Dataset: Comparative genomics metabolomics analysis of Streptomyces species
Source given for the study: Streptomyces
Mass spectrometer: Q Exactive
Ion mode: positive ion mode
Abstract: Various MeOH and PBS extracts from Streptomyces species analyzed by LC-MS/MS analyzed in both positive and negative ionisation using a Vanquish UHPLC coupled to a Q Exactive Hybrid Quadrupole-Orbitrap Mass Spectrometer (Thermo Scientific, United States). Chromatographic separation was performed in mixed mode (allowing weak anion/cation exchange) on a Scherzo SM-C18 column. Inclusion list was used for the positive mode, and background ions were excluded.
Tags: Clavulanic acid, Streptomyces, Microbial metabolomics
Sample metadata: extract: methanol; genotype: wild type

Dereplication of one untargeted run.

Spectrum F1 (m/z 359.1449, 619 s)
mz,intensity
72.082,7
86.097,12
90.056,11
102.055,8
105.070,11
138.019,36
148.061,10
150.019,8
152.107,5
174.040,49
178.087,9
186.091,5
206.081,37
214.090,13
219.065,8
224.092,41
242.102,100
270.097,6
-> Peaks explained: 242.102 C11H16NO5+, 224.092 C11H14NO4+, 206.081 C11H12NO3+, 174.040 C6H8NO5+. Best ion formula, uncertain: C15H23N2O8+.

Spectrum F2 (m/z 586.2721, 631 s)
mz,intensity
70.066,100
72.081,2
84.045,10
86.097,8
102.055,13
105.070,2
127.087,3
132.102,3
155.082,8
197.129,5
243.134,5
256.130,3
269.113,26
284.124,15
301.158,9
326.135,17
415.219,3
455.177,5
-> Ion C25H40N5O11+, likely [M+H]+ of C25H39N5O11; structure open.

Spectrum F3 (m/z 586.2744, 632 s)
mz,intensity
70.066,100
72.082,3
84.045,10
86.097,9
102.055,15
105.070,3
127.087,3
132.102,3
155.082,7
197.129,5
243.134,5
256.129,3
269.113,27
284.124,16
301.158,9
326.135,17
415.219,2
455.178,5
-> Peaks explained: 326.135 C14H20N3O6+, 269.113 C12H17N2O5+, 70.066 C4H8N+. Ion C25H40N5O11+, likely [M+H]+ of C25H39N5O11; structure open.

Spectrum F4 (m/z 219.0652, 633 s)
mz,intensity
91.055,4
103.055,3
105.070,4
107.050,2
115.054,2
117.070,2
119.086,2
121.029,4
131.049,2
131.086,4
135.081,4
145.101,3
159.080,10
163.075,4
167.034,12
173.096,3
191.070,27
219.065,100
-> Peaks explained: 191.070 C11H11O3+, 167.034 C8H7O4+, 163.075 C10H11O2+, 135.081 C9H11O+, 105.070 C8H9+, 91.055 C7H7+. Composition C12H11O4+; not identified further.

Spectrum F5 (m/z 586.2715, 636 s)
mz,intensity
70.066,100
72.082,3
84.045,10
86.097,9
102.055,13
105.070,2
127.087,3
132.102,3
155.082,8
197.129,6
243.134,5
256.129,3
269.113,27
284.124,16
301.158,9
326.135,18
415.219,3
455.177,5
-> Main product ions: 326.135 C14H20N3O6+, 284.124 C12H18N3O5+, 269.113 C12H17N2O5+, 70.066 C4H8N+. Ion C25H40N5O11+, likely [M+H]+ of C25H39N5O11; structure open.

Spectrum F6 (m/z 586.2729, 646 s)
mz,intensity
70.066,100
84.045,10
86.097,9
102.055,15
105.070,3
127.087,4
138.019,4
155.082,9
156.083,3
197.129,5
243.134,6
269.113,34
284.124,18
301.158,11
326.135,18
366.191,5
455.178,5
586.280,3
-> Fragments: 326.135 C14H20N3O6+, 284.124 C12H18N3O5+, 269.113 C12H17N2O5+, 70.066 C4H8N+. Ion C25H40N5O11+, likely [M+H]+ of C25H39N5O11; structure open. Class: Carboxylic acids and derivatives.

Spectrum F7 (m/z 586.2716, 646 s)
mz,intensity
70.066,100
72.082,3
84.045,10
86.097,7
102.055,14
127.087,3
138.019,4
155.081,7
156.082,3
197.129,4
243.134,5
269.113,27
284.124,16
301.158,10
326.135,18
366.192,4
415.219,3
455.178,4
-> Fragments: 326.135 C14H20N3O6+, 269.113 C12H17N2O5+, 70.066 C4H8N+. Ion C25H40N5O11+, likely [M+H]+ of C25H39N5O11; structure open. Class: Carboxylic acids and derivatives.

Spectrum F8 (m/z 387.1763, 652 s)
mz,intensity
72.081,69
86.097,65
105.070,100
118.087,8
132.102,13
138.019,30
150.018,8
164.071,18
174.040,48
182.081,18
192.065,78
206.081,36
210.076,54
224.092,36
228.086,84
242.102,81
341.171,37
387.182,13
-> Assigned ions: 228.086 C10H14NO5+, 105.070 C8H9+. Formula only (level 4): C17H26N2O8, [M+H]+.
